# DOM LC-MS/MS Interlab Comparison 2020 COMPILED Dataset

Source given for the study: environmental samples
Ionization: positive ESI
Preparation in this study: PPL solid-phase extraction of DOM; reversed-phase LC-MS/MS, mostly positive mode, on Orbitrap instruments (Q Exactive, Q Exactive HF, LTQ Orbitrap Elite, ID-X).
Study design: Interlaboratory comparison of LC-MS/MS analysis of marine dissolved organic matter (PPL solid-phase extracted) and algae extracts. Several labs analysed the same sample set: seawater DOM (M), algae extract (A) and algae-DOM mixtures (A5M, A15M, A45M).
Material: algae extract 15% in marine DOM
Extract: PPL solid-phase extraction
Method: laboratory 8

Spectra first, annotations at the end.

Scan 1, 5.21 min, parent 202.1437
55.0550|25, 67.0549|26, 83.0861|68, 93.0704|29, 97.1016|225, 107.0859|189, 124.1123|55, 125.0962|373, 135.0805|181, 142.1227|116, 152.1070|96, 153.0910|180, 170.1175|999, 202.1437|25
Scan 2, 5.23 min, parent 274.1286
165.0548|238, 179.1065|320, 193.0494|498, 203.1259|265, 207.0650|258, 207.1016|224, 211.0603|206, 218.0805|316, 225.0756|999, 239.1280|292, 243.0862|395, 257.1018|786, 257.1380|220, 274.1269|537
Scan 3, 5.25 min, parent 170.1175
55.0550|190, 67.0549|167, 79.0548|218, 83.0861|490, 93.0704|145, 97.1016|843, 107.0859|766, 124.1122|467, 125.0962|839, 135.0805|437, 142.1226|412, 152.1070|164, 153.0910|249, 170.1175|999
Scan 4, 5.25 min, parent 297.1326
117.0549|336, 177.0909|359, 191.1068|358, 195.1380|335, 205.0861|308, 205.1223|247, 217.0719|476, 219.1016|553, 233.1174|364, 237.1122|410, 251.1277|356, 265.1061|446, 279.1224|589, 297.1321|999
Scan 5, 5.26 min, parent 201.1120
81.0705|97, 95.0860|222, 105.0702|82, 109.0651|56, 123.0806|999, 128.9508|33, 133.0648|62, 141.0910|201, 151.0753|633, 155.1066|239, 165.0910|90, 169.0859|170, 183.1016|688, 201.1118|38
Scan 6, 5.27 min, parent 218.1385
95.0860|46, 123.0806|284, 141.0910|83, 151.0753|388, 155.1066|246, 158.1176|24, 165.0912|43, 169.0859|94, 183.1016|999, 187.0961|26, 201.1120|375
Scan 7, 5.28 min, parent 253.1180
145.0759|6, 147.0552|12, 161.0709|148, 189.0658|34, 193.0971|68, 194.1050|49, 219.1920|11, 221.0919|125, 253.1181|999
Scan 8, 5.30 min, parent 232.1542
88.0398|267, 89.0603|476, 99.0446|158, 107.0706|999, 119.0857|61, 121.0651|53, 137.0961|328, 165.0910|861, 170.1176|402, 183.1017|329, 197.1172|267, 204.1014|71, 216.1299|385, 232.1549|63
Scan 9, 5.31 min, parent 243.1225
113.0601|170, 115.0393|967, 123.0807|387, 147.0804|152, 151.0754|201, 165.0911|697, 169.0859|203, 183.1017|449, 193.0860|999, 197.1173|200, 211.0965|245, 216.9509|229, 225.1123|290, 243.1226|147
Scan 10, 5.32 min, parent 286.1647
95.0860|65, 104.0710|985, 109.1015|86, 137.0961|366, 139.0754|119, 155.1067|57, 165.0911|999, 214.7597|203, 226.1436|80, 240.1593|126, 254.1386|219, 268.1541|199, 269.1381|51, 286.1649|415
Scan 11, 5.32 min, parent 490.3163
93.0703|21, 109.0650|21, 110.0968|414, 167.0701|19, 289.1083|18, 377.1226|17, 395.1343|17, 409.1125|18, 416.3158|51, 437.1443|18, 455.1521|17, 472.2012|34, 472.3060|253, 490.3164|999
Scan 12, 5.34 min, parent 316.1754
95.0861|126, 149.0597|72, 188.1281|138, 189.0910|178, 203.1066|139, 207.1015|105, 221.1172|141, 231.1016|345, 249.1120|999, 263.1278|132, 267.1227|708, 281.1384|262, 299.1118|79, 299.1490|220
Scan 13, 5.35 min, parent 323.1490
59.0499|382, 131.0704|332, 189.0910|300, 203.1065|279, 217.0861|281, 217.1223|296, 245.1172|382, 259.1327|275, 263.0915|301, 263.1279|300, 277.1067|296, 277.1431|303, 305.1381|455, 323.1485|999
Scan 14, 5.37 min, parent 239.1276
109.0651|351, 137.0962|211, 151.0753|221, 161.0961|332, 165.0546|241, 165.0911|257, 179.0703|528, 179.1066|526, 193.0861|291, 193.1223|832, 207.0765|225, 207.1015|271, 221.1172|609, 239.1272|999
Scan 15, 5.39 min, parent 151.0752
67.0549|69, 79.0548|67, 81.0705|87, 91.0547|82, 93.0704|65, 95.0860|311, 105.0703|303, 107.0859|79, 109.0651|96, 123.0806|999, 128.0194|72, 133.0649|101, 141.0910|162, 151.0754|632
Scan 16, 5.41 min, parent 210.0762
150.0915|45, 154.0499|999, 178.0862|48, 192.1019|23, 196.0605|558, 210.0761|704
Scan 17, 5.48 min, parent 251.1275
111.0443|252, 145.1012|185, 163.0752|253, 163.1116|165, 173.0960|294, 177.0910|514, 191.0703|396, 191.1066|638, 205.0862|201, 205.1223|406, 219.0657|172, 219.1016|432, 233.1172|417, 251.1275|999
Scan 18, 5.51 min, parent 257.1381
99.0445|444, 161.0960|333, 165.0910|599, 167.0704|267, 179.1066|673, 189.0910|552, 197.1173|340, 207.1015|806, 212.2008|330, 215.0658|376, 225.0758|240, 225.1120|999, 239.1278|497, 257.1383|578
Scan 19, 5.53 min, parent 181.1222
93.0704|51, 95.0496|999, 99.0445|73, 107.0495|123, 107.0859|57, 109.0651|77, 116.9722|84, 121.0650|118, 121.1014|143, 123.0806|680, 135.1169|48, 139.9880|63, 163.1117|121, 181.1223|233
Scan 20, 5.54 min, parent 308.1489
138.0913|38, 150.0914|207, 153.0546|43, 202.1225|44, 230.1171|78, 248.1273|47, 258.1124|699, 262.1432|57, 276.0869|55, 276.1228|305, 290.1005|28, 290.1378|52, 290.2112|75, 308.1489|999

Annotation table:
1 (202.1437): Likely formula C10H19NO3 ([M+H]+, ion C10H20NO3+).
Ranked candidates for C10H19NO3 [M+H]+: methyl 9-amino-9-oxononanoate, COC(=O)CCCCCCCC(N)=O 0.42 | 10-amino-10-oxodecanoic acid, NC(=O)CCCCCCCCC(=O)O 0.03 | 8-amino-3,6-dimethyl-8-oxooctanoic acid, CC(CCC(C)CC(=O)O)CC(N)=O 0.03 | none of these 0.52
Fragment ions: 83.0861 C6H11+ loss of C4H9NO3 | 97.1016 C7H13+ loss of C3H7NO3 | 107.0859 C8H11+ loss of C2H9NO3 | 124.1123 C8H14N+ loss of C2H6O3 | 125.0962 C8H13O+ loss of C2H7NO2 | 135.0805 C9H11O+ loss of CH9NO2 | 142.1227 C8H16NO+ loss of C2H4O2 | 152.1070 C9H14NO+ loss of CH6O2 | 153.0910 C9H13O2+ loss of CH7NO | 170.1175 C9H16NO2+ loss of CH4O | 202.1437 C10H20NO3+ precursor
2 (274.1286): Not annotated.
3 (170.1175): The ion is C9H16NO2+. Possibly formed in the source.
Fragment ions: 55.0550 C4H7+ loss of C5H9NO2 | 67.0549 C5H7+ loss of C4H9NO2 | 79.0548 C6H7+ loss of C3H9NO2 | 83.0861 C6H11+ loss of C3H5NO2 | 93.0704 C7H9+ loss of C2H7NO2 | 97.1016 C7H13+ loss of C2H3NO2 | 107.0859 C8H11+ loss of CH5NO2 | 124.1122 C8H14N+ loss of CH2O2 | 125.0962 C8H13O+ loss of CH3NO | 135.0805 C9H11O+ loss of H2O + NH3 | 142.1226 C8H16NO+ loss of CO | 152.1070 C9H14NO+ loss of H2O | 153.0910 C9H13O2+ loss of NH3 | 170.1175 C9H16NO2+ precursor
4 (297.1326): Likely formula C15H20O6 ([M+H]+, ion C15H21O6+). (p = 0.92).
Fragment ions: 117.0549 C5H9O3+ loss of C10H12O3 | 177.0909 C11H13O2+ loss of C4H8O4 | 191.1068 C12H15O2+ loss of C3H6O4 | 195.1380 C12H19O2+ loss of C3H2O4 | 205.0861 C12H13O3+ loss of C3H8O3 | 205.1223 C13H17O2+ loss of C2H4O4 | 217.0719 C9H13O6+ loss of C6H8 | 219.1016 C13H15O3+ loss of C2H6O3 | 233.1174 C14H17O3+ loss of CH2O2 + H2O | 237.1122 C13H17O4+ loss of C2H4O2 | 251.1277 C14H19O4+ loss of CH2O2 | 279.1224 C15H19O5+ loss of H2O | 297.1321 C15H21O6+ precursor
5 (201.1120): The ion is C10H17O4+. (p = 1.00).
Fragment ions: 81.0705 C6H9+ loss of C4H8O4 | 95.0860 C7H11+ loss of C3H6O4 | 105.0702 C8H9+ loss of C2H8O4 | 109.0651 C7H9O+ loss of C3H8O3 | 123.0806 C8H11O+ loss of C2H6O3 | 133.0648 C9H9O+ loss of CH8O3 | 141.0910 C8H13O2+ loss of C2H4O2 | 151.0753 C9H11O2+ loss of CH6O2 | 155.1066 C9H15O2+ loss of CH2O2 | 165.0910 C10H13O2+ loss of 2 H2O | 169.0859 C9H13O3+ loss of CH4O | 183.1016 C10H15O3+ loss of H2O | 201.1118 C10H17O4+ precursor
6 (218.1385): The ion is C10H20NO4+. (p = 1.00).
Fragment ions: 95.0860 C7H11+ loss of C3H9NO4 | 123.0806 C8H11O+ loss of C2H9NO3 | 141.0910 C8H13O2+ loss of C2H7NO2 | 151.0753 C9H11O2+ loss of CH9NO2 | 155.1066 C9H15O2+ loss of CH5NO2 | 165.0912 C10H13O2+ loss of 2 H2O + NH3 | 169.0859 C9H13O3+ loss of CH7NO | 183.1016 C10H15O3+ loss of H2O + NH3 | 201.1120 C10H17O4+ loss of NH3
7 (253.1180): Likely formula C12H16N2O4 ([M+H]+, ion C12H17N2O4+). Likely class: Benzene and substituted derivatives. (p = 0.98).
Ranked candidates for C12H16N2O4 [M+H]+: COC(=O)Nc1cc(C)c(NC(=O)OC)cc1C (in silico) 0.11 | methyl 3-[5-(3-methoxy-3-oxopropyl)pyrazin-2-yl]propanoate, COC(=O)CCc1cnc(CCC(=O)OC)cn1 0.07 | COC(=O)CCc1cnc(CCC(=O)OC)nc1 0.03 | none of these 0.79
Fragment ions: 145.0759 C9H9N2+ loss of C3H8O4 | 147.0552 C8H7N2O+ loss of C4H10O3 | 161.0709 C9H9N2O+ loss of C3H8O3 | 189.0658 C10H9N2O2+ loss of C2H8O2 | 193.0971 C10H13N2O2+ loss of C2H4O2 | 194.1050 C10H14N2O2+• | 221.0919 C11H13N2O3+ loss of CH4O | 253.1181 C12H17N2O4+ precursor
8 (232.1542): The ion is C11H22NO4+.
Fragment ions: 89.0603 C4H9O2+ loss of C7H13NO2 | 99.0446 C5H7O2+ loss of C6H15NO2 | 107.0706 C4H11O3+ loss of C7H11NO | 119.0857 C9H11+ loss of C2H11NO4 | 121.0651 C8H9O+ loss of C3H13NO3 | 137.0961 C9H13O+ loss of C2H9NO3 | 165.0910 C10H13O2+ loss of CH9NO2 | 170.1176 C9H16NO2+ loss of C2H6O2 | 183.1017 C10H15O3+ loss of CH7NO | 197.1172 C11H17O3+ loss of H2O + NH3 | 232.1549 C11H22NO4+ precursor
9 (243.1225): Likely formula C12H18O5 ([M+H]+, ion C12H19O5+).
Fragment ions: 113.0601 C6H9O2+ loss of C6H10O3 | 115.0393 C5H7O3+ loss of C7H12O2 | 123.0807 C8H11O+ loss of C4H8O4 | 147.0804 C10H11O+ loss of C2H8O4 | 151.0754 C9H11O2+ loss of C3H8O3 | 165.0911 C10H13O2+ loss of C2H6O3 | 169.0859 C9H13O3+ loss of C3H6O2 | 183.1017 C10H15O3+ loss of C2H4O2 | 193.0860 C11H13O3+ loss of CH6O2 | 197.1173 C11H17O3+ loss of CH2O2 | 211.0965 C11H15O4+ loss of CH4O | 225.1123 C12H17O4+ loss of H2O | 243.1226 C12H19O5+ precursor
10 (286.1647): The ion is C14H24NO5+. (p = 0.99).
Fragment ions: 95.0860 C7H11+ loss of C7H13NO5 | 104.0710 C4H10NO2+ loss of C10H14O3 | 109.1015 C8H13+ loss of C6H11NO5 | 137.0961 C9H13O+ loss of C5H11NO4 | 139.0754 C8H11O2+ loss of C6H13NO3 | 155.1067 C9H15O2+ loss of C5H9NO3 | 165.0911 C10H13O2+ loss of C4H11NO3 | 226.1436 C12H20NO3+ loss of C2H4O2 | 240.1593 C13H22NO3+ loss of CH2O2 | 254.1386 C13H20NO4+ loss of CH4O | 268.1541 C14H22NO4+ loss of H2O | 269.1381 C14H21O5+ loss of NH3 | 286.1649 C14H24NO5+ precursor
11 (490.3163): The ion is C28H44NO6+.
Fragment ions: 93.0703 C7H9+ | 109.0650 C7H9O+ | 110.0968 C7H12N+ | 167.0701 C9H11O3+ | 289.1083 C16H17O5+ | 416.3158 C26H42NO3+ loss of C2H2O3 | 472.3060 C28H42NO5+ loss of H2O | 490.3164 C28H44NO6+ precursor
12 (316.1754): Likely formula C15H22O6 ([M+NH4]+, ion C15H26NO6+). (p = 0.98).
Fragment ions: 95.0861 C7H11+ | 149.0597 C9H9O2+ loss of C6H17NO4 | 188.1281 C9H18NO3+ loss of C6H8O3 | 189.0910 C12H13O2+ loss of C3H13NO4 | 203.1066 C13H15O2+ loss of C2H11NO4 | 207.1015 C12H15O3+ loss of C3H11NO3 | 221.1172 C13H17O3+ loss of C2H9NO3 | 231.1016 C14H15O3+ loss of CH11NO3 | 249.1120 C14H17O4+ loss of CH9NO2 | 263.1278 C15H19O4+ loss of 2 H2O + NH3 | 267.1227 C14H19O5+ loss of CH7NO | 281.1384 C15H21O5+ loss of H2O + NH3 | 299.1490 C15H23O6+ loss of NH3
13 (323.1490): The ion is C17H23O6+.
Fragment ions: 59.0499 C3H7O+ | 131.0704 C6H11O3+ loss of C11H12O3 | 189.0910 C12H13O2+ loss of C5H10O4 | 203.1065 C13H15O2+ loss of C4H8O4 | 217.0861 C13H13O3+ loss of C4H10O3 | 217.1223 C14H17O2+ loss of C3H6O4 | 245.1172 C15H17O3+ loss of C2H6O3 | 259.1327 C16H19O3+ loss of CH2O2 + H2O | 263.0915 C14H15O5+ loss of C3H8O | 263.1279 C15H19O4+ loss of C2H4O2 | 277.1067 C15H17O5+ loss of C2H6O | 277.1431 C16H21O4+ loss of CH2O2 | 305.1381 C17H21O5+ loss of H2O | 323.1485 C17H23O6+ precursor
14 (239.1276): The ion is C13H19O4+. (p = 1.00).
Fragment ions: 109.0651 C7H9O+ loss of C6H10O3 | 137.0962 C9H13O+ loss of C4H6O3 | 151.0753 C9H11O2+ loss of C4H8O2 | 161.0961 C11H13O+ loss of C2H6O3 | 165.0546 C9H9O3+ loss of C4H10O | 165.0911 C10H13O2+ loss of C3H6O2 | 179.0703 C10H11O3+ loss of C3H8O | 179.1066 C11H15O2+ loss of C2H4O2 | 193.0861 C11H13O3+ loss of C2H6O | 193.1223 C12H17O2+ loss of CH2O2 | 207.1015 C12H15O3+ loss of CH4O | 221.1172 C13H17O3+ loss of H2O | 239.1272 C13H19O4+ precursor
15 (151.0752): The ion is C9H11O2+. (p = 1.00) Co-elutes with 14, which gives this ion as a fragment: possibly formed in the source.
Fragment ions: 67.0549 C5H7+ loss of C4H4O2 | 79.0548 C6H7+ loss of C3H4O2 | 81.0705 C6H9+ loss of C3H2O2 | 91.0547 C7H7+ loss of C2H4O2 | 93.0704 C7H9+ loss of C2H2O2 | 95.0860 C7H11+ loss of C2O2 | 105.0703 C8H9+ loss of CH2O2 | 107.0859 C8H11+ loss of CO2 | 109.0651 C7H9O+ loss of C2H2O | 123.0806 C8H11O+ loss of CO | 133.0649 C9H9O+ loss of H2O | 151.0754 C9H11O2+ precursor
16 (210.0762): The ion is C10H12NO4+.
Fragment ions: 154.0499 C7H8NO3+ loss of C3H4O | 196.0605 C9H10NO4+ loss of CH2 | 210.0761 C10H12NO4+ precursor
17 (251.1275): The ion is C14H19O4+. (p = 1.00).
Fragment ions: 111.0443 C6H7O2+ loss of C8H12O2 | 145.1012 C11H13+ loss of C3H6O4 | 163.0752 C10H11O2+ loss of C4H8O2 | 163.1116 C11H15O+ loss of C3H4O3 | 173.0960 C12H13O+ loss of C2H6O3 | 177.0910 C11H13O2+ loss of C3H6O2 | 191.0703 C11H11O3+ loss of C3H8O | 191.1066 C12H15O2+ loss of C2H4O2 | 205.0862 C12H13O3+ loss of C2H6O | 205.1223 C13H17O2+ loss of CH2O2 | 219.1016 C13H15O3+ loss of CH4O | 233.1172 C14H17O3+ loss of H2O | 251.1275 C14H19O4+ precursor
18 (257.1381): Likely formula C13H20O5 ([M+H]+, ion C13H21O5+). (p = 0.84).
Fragment ions: 99.0445 C5H7O2+ loss of C8H14O3 | 161.0960 C11H13O+ loss of C2H8O4 | 165.0910 C10H13O2+ loss of C3H8O3 | 167.0704 C9H11O3+ loss of C4H10O2 | 179.1066 C11H15O2+ loss of C2H6O3 | 189.0910 C12H13O2+ loss of CH8O3 | 197.1173 C11H17O3+ loss of C2H4O2 | 207.1015 C12H15O3+ loss of CH6O2 | 225.1120 C12H17O4+ loss of CH4O | 239.1278 C13H19O4+ loss of H2O | 257.1383 C13H21O5+ precursor
19 (181.1222): The ion is C11H17O2+. (p = 0.99).
Fragment ions: 93.0704 C7H9+ loss of C4H8O2 | 95.0496 C6H7O+ loss of C5H10O | 99.0445 C5H7O2+ loss of C6H10 | 107.0495 C7H7O+ loss of C4H10O | 107.0859 C8H11+ loss of C3H6O2 | 109.0651 C7H9O+ loss of C4H8O | 121.0650 C8H9O+ loss of C3H8O | 121.1014 C9H13+ loss of C2H4O2 | 123.0806 C8H11O+ loss of C3H6O | 135.1169 C10H15+ loss of CH2O2 | 163.1117 C11H15O+ loss of H2O | 181.1223 C11H17O2+ precursor
20 (308.1489): Likely formula C16H21NO5 ([M+H]+, ion C16H22NO5+).
Fragment ions: 138.0913 C8H12NO+ loss of C8H10O4 | 150.0914 C9H12NO+ loss of C7H10O4 | 153.0546 C8H9O3+ loss of C8H13NO2 | 202.1225 C13H16NO+ loss of C3H6O4 | 230.1171 C14H16NO2+ loss of C2H6O3 | 258.1124 C15H16NO3+ loss of CH6O2 | 276.1228 C15H18NO4+ loss of CH4O | 308.1489 C16H22NO5+ precursor
